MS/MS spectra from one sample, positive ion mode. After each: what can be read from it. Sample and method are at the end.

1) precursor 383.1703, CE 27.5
69.034 48 C4H5O+
81.071 36 C6H9+
85.029 37 C4H5O2+
91.055 29 C7H7+
93.071 95 C7H9+
95.086 28 C7H11+
105.070 63 C8H9+
107.086 100 C8H11+
119.086 29 C9H11+
135.117 45 C10H15+
163.112 43 C11H15O+
243.138 34 C16H19O2+
261.149 70 C16H21O3+
347.149 31 C19H23O6+
Interpretation: The ion is C19H27O8+.

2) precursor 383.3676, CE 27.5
67.055 36 C5H7+
69.071 24 C5H9+
81.071 62 C6H9+
91.055 19 C7H7+
93.071 21 C7H9+
95.086 49 C7H11+
105.070 28 C8H9+
107.086 29 C8H11+
109.102 44 C8H13+
119.086 25 C9H11+
135.117 30 C10H15+
147.117 48 C11H15+
161.133 45 C12H17+
383.368 100 precursor
Interpretation: The ion is C28H47+.
Ranked candidates: Campesterol, CC(C)C(C)CCC(C)C1CCC2C3CC=C4CC(O)CCC4(C)C3CCC12C as [M+H-H2O]+ 0.26 | 6alpha-hydroxycampestanol, CC(C)C(C)CCC(C)C1CCC2C3CC(O)C4CC(O)CCC4(C)C3CCC12C as [M+H-2H2O]+ 0.04 | not listed 0.70

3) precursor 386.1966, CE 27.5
105.070 3
132.057 3
133.065 2
148.052 8
150.068 4
163.076 19 C10H11O2+
165.055 3
165.091 7 C10H13O2+
176.047 2
191.070 100 C11H11O3+
386.197 4 precursor
Interpretation: The ion is C22H28NO5+.

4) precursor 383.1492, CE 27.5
122.037 11 C7H6O2+•
137.060 100 C8H9O2+
161.060 38 C10H9O2+
199.076 26 C13H11O2+
202.078 13 C16H10+•
203.086 23 C16H11+
231.081 27 C17H11O+
248.084 17 C17H12O2+•
259.076 24
260.083 14 C18H12O2+•
263.107 16 C18H15O2+
276.079 11 C18H12O3+•
291.102 72 C19H15O3+
323.128 29 C20H19O4+
Interpretation: The ion is C22H23O6+.

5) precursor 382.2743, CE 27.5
69.071 7 C5H9+
70.066 13 C4H8N+
93.070 8 C7H9+
95.086 7 C7H11+
105.070 18 C8H9+
107.086 7 C8H11+
116.071 7 C5H10NO2+
119.086 14 C9H11+
133.101 7 C10H13+
145.101 8 C11H13+
148.112 8 C10H14N+
168.102 18 C9H14NO2+
194.118 14 C11H16NO2+
382.274 100 precursor
Interpretation: The ion is C25H36NO2+.

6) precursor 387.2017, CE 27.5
81.071 14 C6H9+
85.029 18 C4H5O2+
97.065 27 C6H9O+
99.081 10 C6H11O+
109.065 19 C7H9O+
121.102 25 C9H13+
123.081 100 C8H11O+
125.060 26 C7H9O2+
137.060 17 C8H9O2+
137.133 21 C10H17+
151.076 12 C9H11O2+
179.143 47 C12H19O+
207.138 30 C13H19O2+
225.149 48 C13H21O3+
Interpretation: C19H31O8+; most likely C19H30O8 as [M+H]+. No structure assigned.

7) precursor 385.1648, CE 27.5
151.039 56 C8H7O3+
151.075 20 C9H11O2+
165.055 19 C9H9O3+
165.091 28 C10H13O2+
239.071 19 C15H11O3+
254.094 23 C16H14O3+•
269.117 22 C17H17O3+
282.089 36 C17H14O4+•
284.105 24 C17H16O4+•
297.112 100 C18H17O4+
299.128 40 C18H19O4+
314.116 22 C18H18O5+•
367.155 26 C22H23O5+
385.165 19 precursor
Interpretation: The ion is C22H25O6+.

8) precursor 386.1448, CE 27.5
68.050 2
70.066 3
80.050 2
91.055 19 C7H7+
119.050 30 C8H7O+
144.066 4
147.044 27 C9H7O2+
157.040 3
175.039 47 C10H7O3+
179.071 2
207.065 100 C11H11O4+
Interpretation: The ion is C17H24NO9+.

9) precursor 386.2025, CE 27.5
57.034 21 C3H5O+
69.034 69 C4H5O+
84.082 8
85.029 100 C4H5O2+
87.045 49 C4H7O2+
97.029 62 C5H5O2+
115.039 83 C5H7O3+
127.039 18 C6H7O3+
133.050 100 C5H9O4+
144.102 8
145.050 46 C6H9O4+
150.076 12 C5H12NO4+
163.060 24 C6H11O5+
295.103 8
Interpretation: C15H32NO10+; most likely C15H28O10 as [M+NH4]+. No structure assigned.

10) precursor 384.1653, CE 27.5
69.071 9 C5H9+
86.097 100 C5H12N+
105.034 5 C7H5O+
132.102 20 C6H14NO2+
147.044 8 C9H7O2+
151.039 3
161.060 4 C10H9O2+
165.055 23 C9H9O3+
193.050 38 C10H9O4+
320.149 62 C17H22NO5+
338.160 13 C17H24NO6+
348.145 4
366.156 5 C18H24NO7+
384.166 3 precursor
Interpretation: C18H26NO8+; most likely C18H25NO8 as [M+H]+. No structure assigned. Class: Carboxylic acids and derivatives.

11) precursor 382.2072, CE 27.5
55.019 7 C3H3O+
69.034 39 C4H5O+
81.034 25 C5H5O+
85.029 100 C4H5O2+
87.008 47 C3H3O3+
97.029 34 C5H5O2+
99.045 14 C5H7O2+
105.019 85 C3H5O4+
109.029 29 C6H5O2+
127.039 65 C6H7O3+
145.050 33 C6H9O4+
159.030 10 C6H7O5+
231.050 24
249.061 9
Interpretation: C16H32NO9+; most likely C16H28O9 as [M+NH4]+. No structure assigned.

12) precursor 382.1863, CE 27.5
57.071 66 C4H9+
67.055 39 C5H7+
68.063 23
91.055 39 C7H7+
105.070 23 C8H9+
131.086 54 C10H11+
133.065 21 C9H9O+
159.081 28 C11H11O+
167.131 26
177.091 71 C11H13O2+
250.181 100 C15H24NO2+
296.186 72 C16H26NO4+
327.108 23
382.186 47 precursor
Interpretation: Formula C19H27NO7 ([M+H]+), rings plus double bonds: 7. No structure assigned.

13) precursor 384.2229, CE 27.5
69.071 14 C5H9+
70.066 11
81.071 21 C6H9+
95.086 14 C7H11+
109.102 65 C8H13+
111.081 37 C7H11O+
113.097 20 C7H13O+
123.117 25 C9H15+
125.097 21 C8H13O+
127.112 55 C8H15O+
151.112 21 C10H15O+
169.122 100 C10H17O2+
187.133 58 C10H19O3+
205.144 47 C10H21O4+
Interpretation: C16H34NO9+; most likely C16H30O9 as [M+NH4]+. No structure assigned. Class: Fatty Acyls.

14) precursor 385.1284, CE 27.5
151.076 57 C9H11O2+
167.034 93 C8H7O4+
201.091 82 C13H13O2+
203.107 21 C13H15O2+
205.049 27 C11H9O4+
217.050 20
291.101 25
293.081 26 C18H13O4+
314.079 30 C17H14O6+•
337.108 48 C20H17O5+
349.107 22
355.118 47 C20H19O6+
367.118 100 C21H19O6+
385.128 41 precursor
Interpretation: Level 3: related to the [M+H-H2O]+ ion of 6-[3-(3,4-dimethoxyphenyl)-1,3,3a,4,6,6a-hexahydrofuro[3,4-c]furan-6-yl]-4-methoxy-1,3-benzodioxole, COc1ccc(C2OCC3C(c4cc(OC)c5c(c4)OCO5)OCC23)cc1OC, with +O -CH2 (+1.9793 Da). Ion formula C21H21O7+. The scaffold is a hypothesis.

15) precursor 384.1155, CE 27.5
57.035 2
85.029 2 C4H5O2+
136.062 18 C5H6N5+ protonated adenine
148.062 6 C6H6N5+
162.078 33 C7H8N5+
188.057 14 C8H6N5O+
192.052 15 C7H6N5O2+
204.122 4
206.068 6 C8H8N5O2+
234.064 10 C11H10N2O4+•
252.073 100 C9H10N5O4+ (piece *n1cnc2c(NC(CC(=O)O)C(=O)O)ncnc21)
366.175 7
384.116 28 precursor
Interpretation: Putatively S-N6-succinyladenosine (C14H17N5O8, [M+H]+): O=C(O)CC(Nc1ncnc2c1ncn2C1OC(CO)C(O)C1O)C(=O)O. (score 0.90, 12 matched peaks).

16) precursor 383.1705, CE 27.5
69.034 82 C4H5O+
71.050 59 C4H7O+
79.055 43 C6H7+
81.034 67 C5H5O+
81.071 61 C6H9+
85.029 42 C4H5O2+
91.055 56 C7H7+
93.071 71 C7H9+
105.070 100 C8H9+
107.086 53 C8H11+
119.086 53 C9H11+
145.101 70 C11H13+
173.096 71 C12H13O+
261.149 40 C16H21O3+
Interpretation: The ion is C19H27O8+.

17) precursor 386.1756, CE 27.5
53.040 6 C4H5+
74.097 3
95.050 6 C6H7O+
105.034 100 C7H5O+
122.060 6 C7H8NO+
218.073 10 C16H10O+•
219.081 3
233.096 51 C17H13O+
234.104 9
235.076 9 C16H11O2+
250.100 12 C17H14O2+•
265.123 16 C18H17O2+
354.149 8 C24H20NO2+
386.175 6 precursor
Interpretation: The ion is C25H24NO3+.

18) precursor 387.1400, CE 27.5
69.969 6
70.066 15 C4H8N+
74.025 17 C2H4NO2+
85.029 13 C4H5O2+
97.029 6 C5H5O2+
98.976 5
110.061 100 C6H8NO+
112.076 7 C6H10NO+
134.060 7 C8H8NO+
161.072 7 C9H9N2O+
179.082 10 C9H11N2O2+
207.077 18 C10H11N2O3+
225.087 57 C10H13N2O4+
225.121 7
Interpretation: C16H23N2O9+; most likely C16H22N2O9 as [M+H]+. No structure assigned.
Ranked candidates for C16H22N2O9 [M+H]+: 3-Hydroxykynurenine glucoside, Nc1c(OC2OC(CO)C(O)C(O)C2O)cccc1C(=O)CC(N)C(=O)O 0.15 | not listed 0.85

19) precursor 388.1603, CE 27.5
69.034 4
79.055 3
81.034 4
85.029 11 C4H5O2+
87.008 5 C3H3O3+
97.029 4
105.019 5 C3H5O4+
105.070 100 C8H9+
109.029 4
119.086 3
127.039 8 C6H7O3+
145.050 4
147.081 3
213.091 2
Interpretation: C17H26NO9+; most likely C17H22O9 as [M+NH4]+. No structure assigned.
Ranked candidates for C17H22O9 [M+NH4]+: CC(OC1OC(COC(=O)CC(=O)O)C(O)C(O)C1O)c1ccccc1 (in silico) 0.19 | O=C(O)CC(=O)OCC1OC(OCCc2ccccc2)C(O)C(O)C1O (in silico) 0.03 | not listed 0.78

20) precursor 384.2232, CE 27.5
69.071 9 C5H9+
71.050 13 C4H7O+
79.055 7 C6H7+
81.071 47 C6H9+
85.029 9 C4H5O2+
109.102 10 C8H13+
110.072 8
123.117 14 C9H15+
139.112 8 C9H15O+
151.112 19 C10H15O+
157.122 12 C9H17O2+
169.122 19 C10H17O2+
187.133 100 C10H19O3+
205.144 9 C10H21O4+
Interpretation: C16H34NO9+; most likely C16H30O9 as [M+NH4]+. No structure assigned.

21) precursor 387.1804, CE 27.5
151.076 100 C9H11O2+
188.083 18 C12H12O2+•
189.091 23 C12H13O2+
201.091 65 C13H13O2+
203.107 20 C13H15O2+
231.102 31 C14H15O3+
255.102 24 C16H15O3+
298.120 57 C18H18O4+•
299.127 20
305.118 20 C20H17O3+
320.141 17 C21H20O3+•
339.159 20 C21H23O4+
351.159 51 C22H23O4+
369.169 19 C22H25O5+
Interpretation: Level 2: eudesmin | C22H26O6 | [M+H]+ | COc1ccc(C2OCC3C(c4ccc(OC)c(OC)c4)OCC23)cc1OC.

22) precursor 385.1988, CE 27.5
135.044 2
217.048 4 C10H10NaO4+
232.071 100 C11H13NaO4+•
233.079 20 C11H14NaO4+
273.097 3
385.200 9 precursor
Interpretation: C21H30NaO5+; most likely C21H30O5 as [M+Na]+. No structure assigned.
Ranked candidates for C21H30O5 [M+Na]+: COc1cc(C=CCO)cc(OC)c1OCC=C(C)CC=CC(C)(C)O 0.07 | C=C(C)CC(O)CC(C)=CCOc1c(OC)cc(C=CCO)cc1OC 0.06 | C=C(C)C(O)CCC(C)=CCOc1c(OC)cc(C=CCO)cc1OC 0.05 | not listed 0.82

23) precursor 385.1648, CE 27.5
135.044 21 C8H7O2+
149.024 63 C8H5O3+
151.076 100 C9H11O2+
165.055 29 C9H9O3+
167.071 25 C9H11O3+
193.050 60 C10H9O4+
217.086 19 C13H13O3+
247.097 14 C14H15O4+
253.086 21 C16H13O3+
299.092 52 C17H15O5+
314.115 62 C18H18O5+•
335.128 12 C21H19O4+
367.155 32 C22H23O5+
385.168 25 precursor
Interpretation: The ion is C22H25O6+.

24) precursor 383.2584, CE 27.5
81.071 39 C6H9+
91.055 44 C7H7+
93.071 100 C7H9+
95.086 38 C7H11+
105.070 78 C8H9+
107.086 42 C8H11+
119.086 49 C9H11+
121.102 46 C9H13+
145.101 35 C11H13+
149.096 36 C10H13O+
157.102 39 C12H13+
165.091 38
221.154 100
383.259 96 precursor
Interpretation: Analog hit: 5-[2-(furan-3-yl)ethyl]-8-hydroxy-5,6,8a-trimethyl-3,4,4a,6,7,8-hexahydronaphthalene-1-carboxylic acid | CC1CC(O)C2(C)C(C(=O)O)=CCCC2C1(C)CCc1ccoc1 | [M+H-H2O]+ | delta +68.0626 | +C5H8. That gives C25H35O3+. The scaffold is a hypothesis.

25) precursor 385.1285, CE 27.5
135.044 19 C8H7O2+
151.076 60 C9H11O2+
167.034 98 C8H7O4+
201.091 90 C13H13O2+
203.107 22 C13H15O2+
205.050 34 C11H9O4+
293.081 26 C18H13O4+
314.079 37 C17H14O6+•
315.086 21 C17H15O6+
337.107 56 C20H17O5+
349.108 21
355.118 40 C20H19O6+
367.118 100 C21H19O6+
385.127 57 precursor
Interpretation: Level 3: related to the [M+H-H2O]+ ion of 6-[3-(3,4-dimethoxyphenyl)-1,3,3a,4,6,6a-hexahydrofuro[3,4-c]furan-6-yl]-4-methoxy-1,3-benzodioxole, COc1ccc(C2OCC3C(c4cc(OC)c5c(c4)OCO5)OCC23)cc1OC, with +O -CH2 (+1.9793 Da). That gives C21H21O7+. Treat the relationship as a lead only.

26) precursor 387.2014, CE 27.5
69.034 32 C4H5O+
81.071 18 C6H9+
85.029 100 C4H5O2+
109.102 29 C8H13+
123.117 84 C9H15+
125.060 20 C7H9O2+
127.039 18 C6H7O3+
147.117 17 C11H15+
189.128 22 C13H17O+
207.138 70 C13H19O2+
225.148 39 C13H21O3+
333.170 24 C19H25O5+
351.180 46 C19H27O6+
387.202 22 precursor
Interpretation: The ion is C19H31O8+.

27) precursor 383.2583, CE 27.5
81.071 42 C6H9+
91.055 40 C7H7+
93.071 100 C7H9+
95.086 40 C7H11+
105.070 69 C8H9+
107.086 44 C8H11+
119.086 43 C9H11+
121.102 49 C9H13+
131.086 39 C10H11+
149.096 40 C10H13O+
151.076 39
165.091 38
221.154 91
383.258 96 precursor
Interpretation: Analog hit: 5-[2-(furan-3-yl)ethyl]-8-hydroxy-5,6,8a-trimethyl-3,4,4a,6,7,8-hexahydronaphthalene-1-carboxylic acid | CC1CC(O)C2(C)C(C(=O)O)=CCCC2C1(C)CCc1ccoc1 | [M+H-H2O]+ | delta +68.0626 | +C5H8. That gives C25H35O3+. The scaffold is a hypothesis.

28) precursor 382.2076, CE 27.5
55.055 8 C4H7+
69.071 21 C5H9+
81.071 9 C6H9+
85.029 11 C4H5O2+
93.071 6 C7H9+
95.086 5 C7H11+
97.102 32 C7H13+
111.117 16 C8H15+
121.101 7 C9H13+
139.112 44 C9H15O+
157.123 52 C9H17O2+
185.117 8 C10H17O3+
203.128 100 C10H19O4+
377.019 18
Interpretation: C16H32NO9+; most likely C16H28O9 as [M+NH4]+. No structure assigned.

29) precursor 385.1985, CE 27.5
135.044 23 C8H7O2+
149.023 2
167.071 2
181.050 5 C9H9O4+
217.048 4
232.071 100 C11H13NaO4+•
233.079 27 C11H14NaO4+
273.097 3
355.117 2
385.199 18 precursor
Interpretation: C21H30NaO5+; most likely C21H30O5 as [M+Na]+. No structure assigned.
Ranked candidates for C21H30O5 [M+Na]+: COc1cc(C=CCO)cc(OC)c1OCC=C(C)CC=CC(C)(C)O 0.07 | C=C(C)CC(O)CC(C)=CCOc1c(OC)cc(C=CCO)cc1OC 0.06 | C=C(C)C(O)CCC(C)=CCOc1c(OC)cc(C=CCO)cc1OC 0.05 | not listed 0.82

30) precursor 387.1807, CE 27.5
151.076 100 C9H11O2+
188.083 19 C12H12O2+•
189.091 23 C12H13O2+
201.091 68 C13H13O2+
203.108 18 C13H15O2+
231.102 35 C14H15O3+
255.102 25 C16H15O3+
298.121 54 C18H18O4+•
299.130 18
311.128 16 C19H19O4+
320.141 26 C21H20O3+•
339.160 22 C21H23O4+
351.159 65 C22H23O4+
369.170 23 C22H25O5+
Interpretation: C22H26O6, [M+H]+: eudesmin or an isomer (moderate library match). COc1ccc(C2OCC3C(c4ccc(OC)c(OC)c4)OCC23)cc1OC.

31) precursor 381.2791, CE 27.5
67.055 39 C5H7+
69.034 100 C4H5O+
79.055 14 C6H7+
81.071 14 C6H9+
95.050 83 C6H7O+
95.086 18 C7H11+
107.050 13 C7H7O+
107.086 16 C8H11+
119.086 15 C9H11+
121.102 14 C9H13+
145.101 13 C11H13+
313.253 13 C22H33O+
363.268 22 C26H35O+
381.279 96 precursor
Interpretation: The ion is C26H37O2+.

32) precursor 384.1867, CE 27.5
61.029 7 C2H5O2+
69.034 37 C4H5O+
81.034 25 C5H5O+
85.029 100 C4H5O2+
87.008 46 C3H3O3+
97.029 37 C5H5O2+
99.045 12 C5H7O2+
105.019 79 C3H5O4+
109.029 30 C6H5O2+
127.039 80 C6H7O3+
145.050 37 C6H9O4+
159.029 16 C6H7O5+
231.050 25
249.061 9
Interpretation: C15H30NO10+; most likely C15H26O10 as [M+NH4]+. No structure assigned.
Ranked candidates for C15H26O10 [M+NH4]+: CCCCOCCOC1OC(COC(=O)CC(=O)O)C(O)C(O)C1O (in silico) 0.19 | not listed 0.81

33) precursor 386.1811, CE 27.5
69.034 8 C4H5O+
81.034 3
85.029 13 C4H5O2+
97.029 5 C5H5O2+
103.055 5 C8H7+
105.070 12 C8H9+
118.066 5 C8H8N+
120.081 10 C8H10N+
160.112 54 C11H14N+
178.123 45 C11H16NO+
193.086 4 C11H13O3+
206.118 8 C12H16NO2+
224.128 100 C12H18NO3+
386.181 12 precursor
Interpretation: C18H28NO8+; most likely C18H27NO8 as [M+H]+. No structure assigned. Class: Carboxylic acids and derivatives.
Ranked candidates for C18H27NO8 [M+H]+: CC(CNC(Cc1ccccc1)C(=O)O)OC1OC(CO)C(O)C(O)C1O (in silico) 0.21 | not listed 0.79

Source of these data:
Species named by the depositors: Zanthoxylum armatum
Acquired on: Q Exactive
Title: Reference metabolome of Zanthoxylum armatum, several tissues, redundant spectra removed
